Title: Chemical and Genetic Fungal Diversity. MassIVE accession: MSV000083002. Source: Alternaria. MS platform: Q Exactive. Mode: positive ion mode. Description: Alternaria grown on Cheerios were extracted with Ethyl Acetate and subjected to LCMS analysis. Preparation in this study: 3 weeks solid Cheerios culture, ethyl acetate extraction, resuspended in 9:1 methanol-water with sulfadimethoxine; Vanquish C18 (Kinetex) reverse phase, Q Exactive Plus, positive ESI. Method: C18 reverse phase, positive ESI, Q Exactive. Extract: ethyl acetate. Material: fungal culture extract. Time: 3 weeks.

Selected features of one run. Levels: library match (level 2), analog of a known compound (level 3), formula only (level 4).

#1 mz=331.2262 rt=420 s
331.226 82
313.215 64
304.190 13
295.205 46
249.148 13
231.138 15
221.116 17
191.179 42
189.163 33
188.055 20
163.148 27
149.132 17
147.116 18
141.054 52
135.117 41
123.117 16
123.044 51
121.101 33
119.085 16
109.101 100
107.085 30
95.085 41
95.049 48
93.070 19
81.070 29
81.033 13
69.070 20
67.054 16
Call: C21H31O3+; most likely C21H30O3 as [M+H]+. No structure assigned. Estimated probability 0.89.
Peak assignments: 67.054: C5H7+ | 69.070: C5H9+ | 81.033: C5H5O+ | 81.070: C6H9+ | 93.070: C7H9+ | 95.049: C6H7O+ | 95.085: C7H11+ | 107.085: C8H11+ | 109.101: C8H13+ | 119.085: C9H11+ | 121.101: C9H13+ | 123.044: C7H7O2+ | 123.117: C9H15+ | 135.117: C10H15+ | 141.054: C7H9O3+ | 147.116: C11H15+ | 149.132: C11H17+ | 163.148: C12H19+ | 189.163: C14H21+ | 191.179: C14H23+ | 221.116: C13H17O3+ | 231.138: C15H19O2+ | 249.148: C15H21O3+ loss of C6H10 | 295.205: C21H27O+ loss of 2 H2O | 313.215: C21H29O2+ loss of H2O | 331.226: C21H31O3+ precursor

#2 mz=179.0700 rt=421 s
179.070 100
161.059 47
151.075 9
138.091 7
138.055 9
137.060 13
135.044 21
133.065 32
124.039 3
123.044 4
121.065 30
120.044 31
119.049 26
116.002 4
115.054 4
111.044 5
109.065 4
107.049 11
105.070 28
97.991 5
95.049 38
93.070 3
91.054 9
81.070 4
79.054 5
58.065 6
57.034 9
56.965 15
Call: C10H11O3+; most likely C10H10O3 as [M+H]+. No structure assigned. Estimated probability 0.88.
Peak assignments: 57.034: C3H5O+ | 79.054: C6H7+ | 81.070: C6H9+ loss of C4H2O3 | 91.054: C7H7+ loss of C3H4O3 | 93.070: C7H9+ loss of C3H2O3 | 95.049: C6H7O+ loss of C4H4O2 | 105.070: C8H9+ loss of C2H2O3 | 107.049: C7H7O+ loss of C3H4O2 | 109.065: C7H9O+ loss of C3H2O2 | 111.044: C6H7O2+ loss of C4H4O | 115.054: C9H7+ loss of CH2O2 + H2O | 119.049: C8H7O+ loss of C2H4O2 | 121.065: C8H9O+ loss of C2H2O2 | 123.044: C7H7O2+ loss of C3H4O | 133.065: C9H9O+ loss of CH2O2 | 135.044: C8H7O2+ loss of C2H4O | 137.060: C8H9O2+ loss of C2H2O | 151.075: C9H11O2+ loss of CO | 161.059: C10H9O2+ loss of H2O | 179.070: C10H11O3+ precursor

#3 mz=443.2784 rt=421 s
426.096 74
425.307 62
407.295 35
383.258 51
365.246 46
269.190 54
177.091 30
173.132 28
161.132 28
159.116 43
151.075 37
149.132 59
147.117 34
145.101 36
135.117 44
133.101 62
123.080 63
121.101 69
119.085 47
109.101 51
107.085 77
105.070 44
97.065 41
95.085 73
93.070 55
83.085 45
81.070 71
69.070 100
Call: The ion is C27H39O5+. Estimated probability 0.94.
Peak assignments: 69.070: C5H9+ | 81.070: C6H9+ | 83.085: C6H11+ | 93.070: C7H9+ | 95.085: C7H11+ | 97.065: C6H9O+ | 105.070: C8H9+ | 107.085: C8H11+ | 109.101: C8H13+ | 119.085: C9H11+ | 121.101: C9H13+ | 123.080: C8H11O+ | 133.101: C10H13+ | 135.117: C10H15+ | 145.101: C11H13+ | 147.117: C11H15+ | 149.132: C11H17+ | 151.075: C9H11O2+ | 159.116: C12H15+ | 161.132: C12H17+ | 173.132: C13H17+ | 177.091: C11H13O2+ | 269.190: C19H25O+ | 365.246: C25H33O2+ loss of C2H6O3 | 383.258: C25H35O3+ loss of C2H4O2

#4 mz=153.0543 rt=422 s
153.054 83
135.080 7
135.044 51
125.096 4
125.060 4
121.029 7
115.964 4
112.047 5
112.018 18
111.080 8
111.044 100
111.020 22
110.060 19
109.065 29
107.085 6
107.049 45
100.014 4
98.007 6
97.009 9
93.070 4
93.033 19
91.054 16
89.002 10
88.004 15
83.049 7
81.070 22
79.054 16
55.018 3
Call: The ion is C8H9O3+. Possibly formed in the source. Estimated probability 0.98.
Peak assignments: 79.054: C6H7+ loss of C2H2O3 | 81.070: C6H9+ loss of C2O3 | 83.049: C5H7O+ loss of C3H2O2 | 91.054: C7H7+ loss of CH2O3 | 93.033: C6H5O+ loss of C2H4O2 | 107.049: C7H7O+ loss of CH2O2 | 109.065: C7H9O+ loss of CO2 | 111.044: C6H7O2+ loss of C2H2O | 121.029: C7H5O2+ loss of CH4O | 135.044: C8H7O2+ loss of H2O | 153.054: C8H9O3+ precursor

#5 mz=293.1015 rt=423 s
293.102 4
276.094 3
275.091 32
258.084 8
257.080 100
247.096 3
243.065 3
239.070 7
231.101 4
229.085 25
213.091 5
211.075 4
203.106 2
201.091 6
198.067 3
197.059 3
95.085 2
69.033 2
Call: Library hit: Altenuene; C15H16O6; [M+H]+; COc1cc(O)c2c(c1)C1=CC(O)C(O)CC1(C)OC2=O.
Peak assignments: 69.033: C4H5O+ | 197.059: C13H9O2+ loss of C2H8O4 | 201.091: C13H13O2+ loss of C2H4O4 | 203.106: C13H15O2+ loss of C2H2O4 | 211.075: C14H11O2+ loss of CH6O4 | 213.091: C14H13O2+ loss of CH4O4 | 229.085: C14H13O3+ loss of CH2O2 + H2O | 231.101: C14H15O3+ loss of CH2O3 | 239.070: C15H11O3+ loss of 3 H2O | 257.080: C15H13O4+ loss of 2 H2O | 275.091: C15H15O5+ loss of H2O | 293.102: C15H17O6+ precursor

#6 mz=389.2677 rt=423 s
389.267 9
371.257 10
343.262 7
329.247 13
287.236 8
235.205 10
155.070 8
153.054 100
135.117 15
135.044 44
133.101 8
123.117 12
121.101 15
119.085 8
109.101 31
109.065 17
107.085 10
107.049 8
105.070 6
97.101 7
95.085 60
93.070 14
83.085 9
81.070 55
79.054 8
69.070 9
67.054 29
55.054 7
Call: The ion is C24H37O4+. Estimated probability 0.98.
Peak assignments: 55.054: C4H7+ | 67.054: C5H7+ | 69.070: C5H9+ | 79.054: C6H7+ | 81.070: C6H9+ | 83.085: C6H11+ | 93.070: C7H9+ | 95.085: C7H11+ | 97.101: C7H13+ | 105.070: C8H9+ | 107.049: C7H7O+ | 107.085: C8H11+ | 109.065: C7H9O+ | 109.101: C8H13+ | 119.085: C9H11+ | 121.101: C9H13+ | 123.117: C9H15+ | 133.101: C10H13+ | 135.044: C8H7O2+ | 135.117: C10H15+ | 153.054: C8H9O3+ | 155.070: C8H11O3+ | 235.205: C16H27O+ | 287.236: C20H31O+ | 329.247: C22H33O2+ loss of C2H4O2 | 343.262: C23H35O2+ loss of CH2O2 | 371.257: C24H35O3+ loss of H2O | 389.267: C24H37O4+ precursor

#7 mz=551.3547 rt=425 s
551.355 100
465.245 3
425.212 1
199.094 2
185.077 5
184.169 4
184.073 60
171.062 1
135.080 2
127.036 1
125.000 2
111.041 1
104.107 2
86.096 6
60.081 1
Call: No annotation.

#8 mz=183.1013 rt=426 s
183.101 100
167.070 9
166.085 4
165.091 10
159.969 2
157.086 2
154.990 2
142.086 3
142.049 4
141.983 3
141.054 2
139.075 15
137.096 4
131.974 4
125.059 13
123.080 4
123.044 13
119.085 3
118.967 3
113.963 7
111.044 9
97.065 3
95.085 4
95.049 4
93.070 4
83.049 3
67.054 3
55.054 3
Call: C10H15O3+; most likely C10H14O3 as [M+H]+. No structure assigned. Estimated probability 0.87.
Peak assignments: 55.054: C4H7+ | 67.054: C5H7+ | 83.049: C5H7O+ | 93.070: C7H9+ loss of C3H6O3 | 95.049: C6H7O+ loss of C4H8O2 | 95.085: C7H11+ loss of C3H4O3 | 97.065: C6H9O+ loss of C4H6O2 | 111.044: C6H7O2+ loss of C4H8O | 119.085: C9H11+ loss of CH2O2 + H2O | 123.044: C7H7O2+ loss of C3H8O | 123.080: C8H11O+ loss of C2H4O2 | 125.059: C7H9O2+ loss of C3H6O | 137.096: C9H13O+ loss of CH2O2 | 139.075: C8H11O2+ loss of C2H4O | 141.054: C7H9O3+ loss of C3H6 | 157.086: C8H13O3+ loss of C2H2 | 165.091: C10H13O2+ loss of H2O | 167.070: C9H11O3+ loss of CH4 | 183.101: C10H15O3+ precursor
